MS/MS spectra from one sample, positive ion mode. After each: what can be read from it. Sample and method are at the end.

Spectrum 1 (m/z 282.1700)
74.0970 | 33 (C4H12N+)
82.0659 | 4 (C5H8N+)
84.0815 | 4 (C5H10N+)
85.0766 | 27
107.0859 | 4 (C8H11+)
110.0604 | 4 (C6H8NO+)
112.0765 | 4 (C6H10NO+)
148.0961 | 5
162.0908 | 4 (C10H12NO+)
175.0752 | 3
176.1065 | 7 (C11H14NO+)
190.0860 | 6
190.1224 | 6 (C12H16NO+ loss of C3H8O3)
204.1033 | 9 (C12H14NO2+ loss of C3H10O2)
208.0981 | 3 (C11H14NO3+ loss of C4H10O)
208.1342 | 9 (C12H18NO2+ loss of C3H6O2)
218.0821 | 8
218.1181 | 4 (C13H16NO2+ loss of C2H8O2)
222.1132 | 4 (C12H16NO3+ loss of C3H8O)
222.1496 | 8 (C13H20NO2+ loss of C2H4O2)
236.0916 | 9
236.1285 | 9 (C13H18NO3+ loss of C2H6O)
236.1646 | 4 (C14H22NO2+ loss of CH2O2)
237.1225 | 4
246.1117 | 5
264.0873 | 10
264.1237 | 27
282.1701 | 100 (precursor)
Best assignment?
Composition C15H24NO4+; not identified further. Estimated probability 0.99. tR 1.8 min.

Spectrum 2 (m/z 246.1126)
72.9568 | 6
84.0447 | 6 (C4H6NO+)
85.0288 | 23 (C4H5O2+)
86.0602 | 8 (C4H8NO+)
86.0969 | 38
87.1002 | 22
99.0445 | 100 (C5H7O2+)
101.0601 | 8 (C5H9O2+)
130.0862 | 8 (C6H12NO2+)
154.0500 | 10 (C7H8NO3+ loss of C7H8)
160.0752 | 8 (C10H10NO+ loss of C4H6O2)
172.0757 | 6 (C11H10NO+ loss of C3H6O2)
185.0838 | 28 (C12H11NO+•)
187.0980 | 8
188.0736 | 10
200.0731 | 8
200.1072 | 46 (C13H14NO+ loss of CH2O2)
202.1236 | 17 (C13H16NO+ loss of CO2)
218.0801 | 9
218.1182 | 9 (C13H16NO2+ loss of CO)
219.8093 | 9
219.8305 | 11
228.1021 | 91 (C14H14NO2+ loss of H2O)
228.1391 | 8
238.9082 | 6
246.1140 | 74 (precursor)
What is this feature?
Composition C14H16NO3+; not identified further. Estimated probability 1.00. tR 2.1 min.

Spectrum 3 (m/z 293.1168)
56.0502 | 29 (C3H6N+)
61.0113 | 11 (C2H5S+)
84.0448 | 43 (C4H6NO+)
87.0267 | 8 (C4H7S+)
104.0532 | 100 (C4H10NS+)
116.0710 | 10 (C5H10NO2+)
122.0599 | 5 (C7H8NO+)
130.0499 | 10 (C5H8NO3+)
147.0474 | 67 (C6H11O2S+)
149.0231 | 5 (C8H5O3+)
159.0799 | 7 (C11H11O+)
164.0739 | 56 (C6H14NO2S+)
173.0958 | 7
182.0813 | 5 (C9H12NO3+)
187.0751 | 6
201.0907 | 6
203.1544 | 8
216.0673 | 5
229.1328 | 5
230.0817 | 7
231.1495 | 22
243.1127 | 15
247.1438 | 6
249.1597 | 8
261.1229 | 14
275.1009 | 13
275.1381 | 39
276.0884 | 9
Annotation?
Likely formula C11H20N2O5S ([M+H]+, ion C11H21N2O5S+). Class: Carboxylic acids and derivatives. Estimated probability 0.95. tR 1.9 min.
Possible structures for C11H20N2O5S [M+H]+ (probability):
- COC(=O)C(CCSC)NC(=O)CCC(N)C(=O)O (in silico) (21%)
- none of these (79%)

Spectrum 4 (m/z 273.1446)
72.0812 | 7 (C4H10N+)
83.0494 | 6 (C5H7O+)
86.0605 | 9 (C4H8NO+)
88.0762 | 53 (C4H10NO+)
98.0609 | 8 (C5H8NO+)
110.0603 | 22 (C6H8NO+)
111.0445 | 7 (C6H7O2+)
124.0748 | 7
128.0713 | 6 (C6H10NO2+)
136.0756 | 12 (C8H10NO+)
138.0556 | 7 (C7H8NO2+)
140.0708 | 23 (C7H10NO2+)
149.0600 | 8 (C9H9O2+)
164.0710 | 9 (C9H10NO2+)
181.0981 | 12 (C9H13N2O2+ loss of C3H8O3)
182.0804 | 9
185.0958 | 7
213.1239 | 49 (C10H17N2O3+ loss of C2H4O2)
214.1070 | 29 (C10H16NO4+ loss of C2H5NO)
220.1491 | 8
220.1721 | 17
226.1128 | 7
231.1343 | 100 (C10H19N2O4+ loss of C2H2O)
240.1254 | 10
255.0761 | 13
255.1486 | 16
Annotation?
Composition C12H21N2O5+; not identified further. Estimated probability 0.98. tR 1.5 min.

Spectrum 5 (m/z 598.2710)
74.0969 | 5 (C4H12N+)
82.0657 | 7 (C5H8N+)
110.0606 | 12 (C6H8NO+)
124.0758 | 32 (C7H10NO+)
125.0599 | 28 (C7H9O2+)
142.0863 | 59 (C7H12NO2+)
184.0970 | 100 (C9H14NO3+)
216.1235 | 10 (C10H18NO4+)
Best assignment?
Best ion formula, uncertain: C25H44NO15+. Estimated probability 0.54. tR 2.1 min.

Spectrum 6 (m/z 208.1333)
58.0658 | 3 (C3H8N+)
59.0737 | 2
60.0815 | 21 (C3H10N+)
79.0547 | 3 (C6H7+)
103.0546 | 22 (C8H7+)
107.0495 | 21 (C7H7O+)
131.0493 | 49 (C9H7O+ loss of C3H11NO)
149.0598 | 13 (C9H9O2+ loss of C3H9N)
208.1332 | 100 (precursor)
Identity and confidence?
Composition C12H18NO2+; not identified further. Estimated probability 1.00. tR 1.5 min.

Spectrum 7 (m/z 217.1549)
71.0862 | 15 (C5H11+)
84.0450 | 40 (C4H6NO+)
88.1126 | 100 (C5H14N+)
130.0501 | 19 (C5H8NO3+ loss of C5H13N)
143.0854 | 7
157.1008 | 5
171.0802 | 5
171.1167 | 6
171.1491 | 14 (C9H19N2O+ loss of CH2O2)
189.0908 | 5
199.1262 | 6
200.1282 | 65 (C10H18NO3+ loss of NH3)
217.1553 | 11 (precursor)
What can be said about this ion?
Likely formula C10H20N2O3 ([M+H]+, ion C10H21N2O3+). Class: Carboxylic acids and derivatives. Estimated probability 0.96. tR 2.2 min.
Possible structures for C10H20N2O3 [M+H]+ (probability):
- 2-amino-5-oxo-5-(pentylamino)pentanoic acid, CCCCCNC(=O)CCC(N)C(=O)O (17%)
- CC(C)CCNC(=O)CCC(N)C(=O)O (in silico) (8%)
- 2-amino-5-(2-methylbutylamino)-5-oxopentanoic acid, CCC(C)CNC(=O)CCC(N)C(=O)O (in silico) (5%)
- none of these (70%)

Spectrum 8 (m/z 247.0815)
55.0184 | 6 (C3H3O+)
69.0340 | 6 (C4H5O+)
71.0498 | 8 (C4H7O+)
81.0339 | 25 (C5H5O+)
85.0289 | 45 (C4H5O2+)
86.0966 | 6
97.0289 | 13 (C5H5O2+)
99.0445 | 17 (C5H7O2+)
103.0393 | 21 (C4H7O3+)
107.0860 | 5 (C8H11+)
109.0288 | 36 (C6H5O2+)
124.0867 | 6
127.0391 | 100 (C6H7O3+)
129.0705 | 7
143.0859 | 6
145.0502 | 10 (C6H9O4+)
145.0640 | 5
157.0648 | 6
159.0802 | 6
169.0495 | 6 (C8H9O4+ loss of C2H6O3)
173.0960 | 10
187.0582 | 7
187.0759 | 6
187.1111 | 8
201.0525 | 7
201.1263 | 6
229.0966 | 15
229.1329 | 6
Which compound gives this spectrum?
Composition C10H15O7+; not identified further. Estimated probability 1.00. tR 1.3 min.
Possible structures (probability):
- CC(=O)OC1C2COC(O2)C(OC(C)=O)C1O as [M+H]+ (9%)
- cellulose acetate, CC(=O)OCC1OC(O)C(OC(C)=O)C(O)C1O as [M+H-H2O]+ (5%)
- CC(=O)OC1C2OCC(O2)C(O)C1OC(C)=O as [M+H]+ (4%)
- CC(=O)OCC1OC(O)(COC(C)=O)C(O)C1O as [M+H-H2O]+ (4%)
- none of these (78%)

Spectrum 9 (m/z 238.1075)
74.0970 | 17 (C4H12N+)
122.0969 | 17 (C8H12N+)
124.0753 | 14 (C7H10NO+)
125.0812 | 14
138.0910 | 16 (C8H12NO+)
145.8306 | 14
146.0966 | 63 (C10H12N+ loss of C2H4O4)
148.0759 | 17 (C9H10NO+ loss of C3H6O3)
150.0909 | 25 (C9H12NO+ loss of C3H4O3)
152.0710 | 17 (C8H10NO2+ loss of C4H6O2)
164.0709 | 24 (C9H10NO2+ loss of C3H6O2)
178.0865 | 19 (C10H12NO2+ loss of C2H4O2)
192.0663 | 31 (C10H10NO3+ loss of C2H6O)
192.1024 | 100 (C11H14NO2+ loss of CH2O2)
194.1187 | 18 (C11H16NO2+ loss of CO2)
206.0819 | 26 (C11H12NO3+ loss of CH4O)
220.0290 | 53
220.0605 | 40
220.0959 | 83
220.1350 | 33
238.1050 | 94
Which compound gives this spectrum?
Likely formula C12H15NO4 ([M+H]+, ion C12H16NO4+). Class: Carboxylic acids and derivatives. Estimated probability 0.92. tR 1.5 min.

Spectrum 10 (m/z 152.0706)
66.0134 | 1
70.0650 | 1 (C4H8N+ loss of C4H2O2)
79.0546 | 1 (C6H7+ loss of C2H3NO2)
81.0704 | 1 (C6H9+ loss of C2HNO2)
82.0656 | 1 (C5H8N+ loss of C3H2O2)
92.0497 | 1 (C6H6N+ loss of C2H4O2)
93.0703 | 1 (C7H9+ loss of CHNO2)
96.0212 | 1
96.0442 | 1 (C5H6NO+ loss of C3H4O)
96.0812 | 1 (C6H10N+ loss of C2O2)
106.0652 | 1 (C7H8N+ loss of CH2O2)
110.0604 | 10 (C6H8NO+ loss of C2H2O)
119.0369 | 1
124.0390 | 1 (C6H6NO2+ loss of C2H4)
124.0757 | 5 (C7H10NO+ loss of CO)
134.0600 | 3 (C8H8NO+ loss of H2O)
152.0706 | 100 (precursor)
Annotation?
Composition C8H10NO2+; not identified further. Estimated probability 1.00. tR 1.9 min.

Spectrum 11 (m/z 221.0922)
73.0474 | 27
91.0584 | 30
105.0700 | 8 (C8H9+)
119.0489 | 5 (C8H7O+)
119.0860 | 5 (C9H11+)
121.0652 | 5 (C8H9O+)
130.0656 | 13 (C9H8N+ loss of C2H5NO3)
132.0449 | 10 (C8H6NO+ loss of C3H7NO2)
133.0655 | 6 (C9H9O+ loss of C2H4N2O2)
133.1016 | 9 (C10H13+ loss of CN2O3)
137.0597 | 8 (C8H9O2+ loss of C3H4N2O)
147.0806 | 9 (C10H11O+ loss of CH2N2O2)
147.1177 | 6
157.0761 | 10 (C10H9N2+ loss of CH2O2 + H2O)
158.0600 | 53 (C10H8NO+ loss of CH5NO2)
161.0591 | 6
161.0966 | 12
162.0926 | 4 (C10H12NO+ loss of CHNO2)
165.0545 | 12 (C9H9O3+ loss of C2H4N2)
175.0871 | 100 (C10H11N2O+ loss of CH2O2)
175.1119 | 5
177.1024 | 10 (C10H13N2O+ loss of CO2)
179.1069 | 13
198.0241 | 6
203.0836 | 18
203.1196 | 16
204.0655 | 6 (C11H10NO3+ loss of NH3)
221.0921 | 47 (precursor)
Identity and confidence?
Likely formula C11H12N2O3 ([M+H]+, ion C11H13N2O3+). Estimated probability 0.88. tR 1.3 min.
Possible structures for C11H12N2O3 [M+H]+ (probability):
- Oxindolylalanine, NC(CC1C(=O)Nc2ccccc21)C(=O)O (47%)
- O=C(O)C1CC2c3ccccc3NOC2N1 (4%)
- none of these (49%)

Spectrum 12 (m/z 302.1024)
74.0972 | 5
120.0811 | 100 (C8H10N+)
136.0759 | 44 (C8H10NO+)
164.0704 | 10 (C9H10NO2+)
182.0814 | 7 (C9H12NO3+)
258.1125 | 13 (C15H16NO3+ loss of CO2)
302.1027 | 20 (precursor)
Identity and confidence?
Likely formula C16H15NO5 ([M+H]+, ion C16H16NO5+). Estimated probability 0.87. tR 2.2 min.

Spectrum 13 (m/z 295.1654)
105.0700 | 8 (C8H9+)
131.0847 | 7
136.0757 | 42 (C8H10NO+)
147.0800 | 10 (C10H11O+)
149.0961 | 7 (C10H13O+)
159.0804 | 9 (C11H11O+)
161.0594 | 8 (C10H9O2+)
161.0957 | 9 (C11H13O+)
175.0751 | 13 (C11H11O2+)
189.0544 | 7
189.0909 | 12 (C12H13O2+)
203.0693 | 12
203.1064 | 9 (C13H15O2+ loss of C2H8N2O2)
207.0659 | 8 (C11H11O4+ loss of C4H12N2)
227.1174 | 11
231.0628 | 7
231.1061 | 9
232.0963 | 8
234.1114 | 7
245.1288 | 34 (C14H17N2O2+ loss of CH6O2)
249.1216 | 15
249.1595 | 9 (C14H21N2O2+ loss of CH2O2)
250.1060 | 8
263.1392 | 17 (C14H19N2O3+ loss of CH4O)
277.0786 | 10
277.1165 | 32
277.1545 | 22 (C15H21N2O3+ loss of H2O)
295.1661 | 100 (precursor)
What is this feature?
Composition C15H23N2O4+; not identified further. Estimated probability 0.98. tR 2.1 min.

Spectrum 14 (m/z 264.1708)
72.0452 | 12 (C3H6NO+)
73.0288 | 9 (C3H5O2+)
89.0712 | 6 (C3H9N2O+)
105.0703 | 57 (C8H9+)
114.0553 | 100 (C5H8NO2+)
122.0967 | 47 (C8H12N+)
126.0554 | 4 (C6H8NO2+)
143.0817 | 62 (C6H11N2O2+)
164.1067 | 10 (C10H14NO+)
176.1069 | 55 (C11H14NO+ loss of C3H8N2O)
190.0867 | 6 (C11H12NO2+ loss of C3H10N2)
193.1338 | 66 (C11H17N2O+ loss of C3H5NO)
204.0655 | 4
204.1393 | 5 (C13H18NO+ loss of CH4N2O)
218.0807 | 4
218.1181 | 10 (C13H16NO2+ loss of CH6N2)
220.1317 | 5
221.7844 | 6
235.1433 | 5
246.0784 | 7
246.1090 | 14
246.1531 | 5
246.1859 | 5
247.1447 | 4 (C14H19N2O2+ loss of NH3)
What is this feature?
Composition C14H22N3O2+; not identified further. Class: Carboxylic acids and derivatives. Estimated probability 0.99. tR 2.2 min.

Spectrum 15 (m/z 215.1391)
70.0658 | 80 (C4H8N+)
71.0496 | 7 (C4H7O+)
82.0657 | 5 (C5H8N+)
84.0814 | 17 (C5H10N+)
99.0921 | 20 (C5H11N2+)
128.0707 | 29 (C6H10NO2+ loss of C4H9NO)
145.0972 | 17 (C6H13N2O2+ loss of C4H6O)
151.1230 | 6 (C9H15N2+ loss of CH2O2 + H2O)
169.1336 | 34 (C9H17N2O+ loss of CH2O2)
170.0966 | 5
198.1125 | 100 (C10H16NO3+ loss of NH3)
215.1400 | 26 (precursor)
Which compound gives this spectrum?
Composition C10H19N2O3+; not identified further. Estimated probability 1.00. tR 1.4 min.

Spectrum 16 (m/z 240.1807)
89.0602 | 100 (C4H9O2+)
107.0705 | 9 (C4H11O3+)
133.0861 | 39
151.0962 | 7 (C6H15O4+ loss of C4H11NO)
177.1122 | 8 (C8H17O4+ loss of C2H9NO)
182.1543 | 12
194.0809 | 5
195.1228 | 66 (C8H19O5+ loss of C2H7N)
208.0242 | 6
222.0762 | 6
222.1488 | 7
Best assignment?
Likely formula C10H22O5 ([M+NH4]+, ion C10H26NO5+). Class: Organooxygen compounds. Estimated probability 0.92. tR 1.3 min.
Possible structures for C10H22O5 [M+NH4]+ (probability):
- 3,6,9,12-Tetraoxatetradecan-1-ol, CCOCCOCCOCCOCCO (43%)
- none of these (57%)

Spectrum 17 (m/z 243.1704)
69.0705 | 34 (C5H9+)
72.0451 | 13 (C3H6NO+)
72.0814 | 37 (C4H10N+)
84.0814 | 5 (C5H10N+)
114.0916 | 100 (C6H12NO+)
116.0346 | 5 (C4H6NO3+)
131.1180 | 20 (C6H15N2O+)
158.0814 | 13 (C7H12NO3+ loss of C5H11N)
169.1011 | 5
175.1074 | 12 (C7H15N2O3+ loss of C5H8)
179.0702 | 5
Best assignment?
Composition C12H23N2O3+; not identified further. Estimated probability 0.99. tR 2.1 min.

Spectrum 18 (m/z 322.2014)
69.0340 | 2 (C4H5O+)
70.0657 | 2 (C4H8N+)
74.0969 | 5 (C4H12N+)
82.0654 | 1 (C5H8N+)
83.0609 | 2
84.0448 | 2 (C4H6NO+)
93.0704 | 1 (C7H9+)
95.0611 | 2
98.0606 | 2 (C5H8NO+)
110.0600 | 1 (C6H8NO+)
122.0968 | 3 (C8H12N+)
123.1046 | 7
126.0550 | 5 (C6H8NO2+)
138.0550 | 21 (C7H8NO2+)
144.0660 | 4 (C6H10NO3+)
168.0649 | 2
192.1755 | 4 (C13H22N+)
196.0061 | 3
206.0798 | 2
219.2383 | 2
219.2620 | 2
276.0923 | 2
276.1300 | 2
278.0588 | 2
304.0833 | 3
304.1246 | 3
304.1904 | 3
322.2009 | 100 (precursor)
Identity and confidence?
Composition C18H28NO4+; not identified further. Estimated probability 0.97. tR 1.4 min.

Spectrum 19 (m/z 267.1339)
74.0606 | 25 (C3H8NO+)
84.0451 | 6 (C4H6NO+)
93.0705 | 6 (C7H9+)
105.0702 | 7 (C8H9+)
119.0858 | 6 (C9H11+)
120.0812 | 12 (C8H10N+)
121.0649 | 17 (C8H9O+)
124.0759 | 6 (C7H10NO+)
133.0647 | 7 (C9H9O+)
138.0917 | 10 (C8H12NO+)
147.0810 | 6 (C10H11O+)
151.0755 | 7 (C9H11O2+)
159.0805 | 5 (C11H11O+)
161.0959 | 7 (C11H13O+)
166.0863 | 9 (C9H12NO2+)
175.0750 | 8 (C11H11O2+ loss of C2H8N2O2)
179.0818 | 7 (C9H11N2O2+ loss of C4H8O2)
203.1178 | 12 (C12H15N2O+ loss of CH2O2 + H2O)
205.1341 | 10 (C12H17N2O+ loss of CH2O3)
221.1295 | 9 (C12H17N2O2+ loss of CH2O2)
221.2307 | 7
222.1127 | 6 (C12H16NO3+ loss of CH3NO)
231.1126 | 32 (C13H15N2O2+ loss of 2 H2O)
235.1076 | 5 (C12H15N2O3+ loss of CH4O)
249.0892 | 9
249.1237 | 57 (C13H17N2O3+ loss of H2O)
250.1074 | 9 (C13H16NO4+ loss of NH3)
267.1344 | 100 (precursor)
What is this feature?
Composition C13H19N2O4+; not identified further. Estimated probability 0.95. tR 1.6 min.

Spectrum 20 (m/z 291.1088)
140.0818 | 100 (C6H10N3O+)
152.0343 | 21 (C7H6NO3+)
273.1223 | 5
What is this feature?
Best ion formula, uncertain: C13H15N4O4+. Estimated probability 0.62. tR 2.1 min.

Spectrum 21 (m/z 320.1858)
55.0184 | 2 (C3H3O+)
70.0657 | 3 (C4H8N+)
74.0610 | 2 (C3H8NO+)
74.0970 | 7 (C4H12N+)
80.0438 | 2
86.0969 | 2 (C5H12N+)
108.9911 | 2
119.0858 | 2 (C9H11+)
121.0654 | 2 (C8H9O+)
136.0754 | 2 (C8H10NO+)
142.0863 | 2 (C7H12NO2+)
176.1432 | 3 (C12H18N+)
178.0863 | 4 (C10H12NO2+)
183.7917 | 2
188.1065 | 2 (C12H14NO+)
230.1547 | 2 (C15H20NO+ loss of C3H6O3)
246.1192 | 2
256.0652 | 2
260.1287 | 3 (C15H18NO3+ loss of C3H8O)
274.1142 | 2
276.1967 | 2 (C17H26NO2+ loss of CO2)
284.0967 | 2
302.0320 | 2
302.0684 | 2
302.1066 | 4
302.1422 | 4
302.1755 | 4 (C18H24NO3+ loss of H2O)
320.1857 | 100 (precursor)
What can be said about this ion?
Composition C18H26NO4+; not identified further. Estimated probability 0.97. tR 2.0 min.

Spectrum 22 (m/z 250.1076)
69.0707 | 5 (C5H9+)
110.0607 | 4 (C6H8NO+)
115.0759 | 6 (C6H11O2+)
147.0809 | 4 (C10H11O+)
148.0750 | 4
176.0710 | 5 (C10H10NO2+ loss of C3H6O2)
176.1071 | 5 (C11H14NO+ loss of C2H2O3)
186.0910 | 4 (C12H12NO+ loss of CH2O2 + H2O)
188.0708 | 5 (C11H10NO2+ loss of C2H6O2)
190.0872 | 9 (C11H12NO2+ loss of C2H4O2)
190.1223 | 5
204.0662 | 6 (C11H10NO3+ loss of C2H6O)
204.1015 | 53 (C12H14NO2+ loss of CH2O2)
204.1367 | 5
208.0973 | 4 (C11H14NO3+ loss of C2H2O)
219.0082 | 11
232.0241 | 5
232.0593 | 6
232.0672 | 5
232.0966 | 100 (C13H14NO3+ loss of H2O)
232.1346 | 7
250.1078 | 93 (precursor)
Which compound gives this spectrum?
Composition C13H16NO4+; not identified further. Estimated probability 1.00. tR 2.2 min.

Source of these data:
Source given for the study: environmental samples
MS platform: Q Exactive HF
Preparation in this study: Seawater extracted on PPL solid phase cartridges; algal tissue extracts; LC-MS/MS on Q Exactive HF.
Material: seawater dissolved organic matter
Setting: kelp forest site 1
Extract: PPL solid phase extraction
Water position: Benthos
Dataset: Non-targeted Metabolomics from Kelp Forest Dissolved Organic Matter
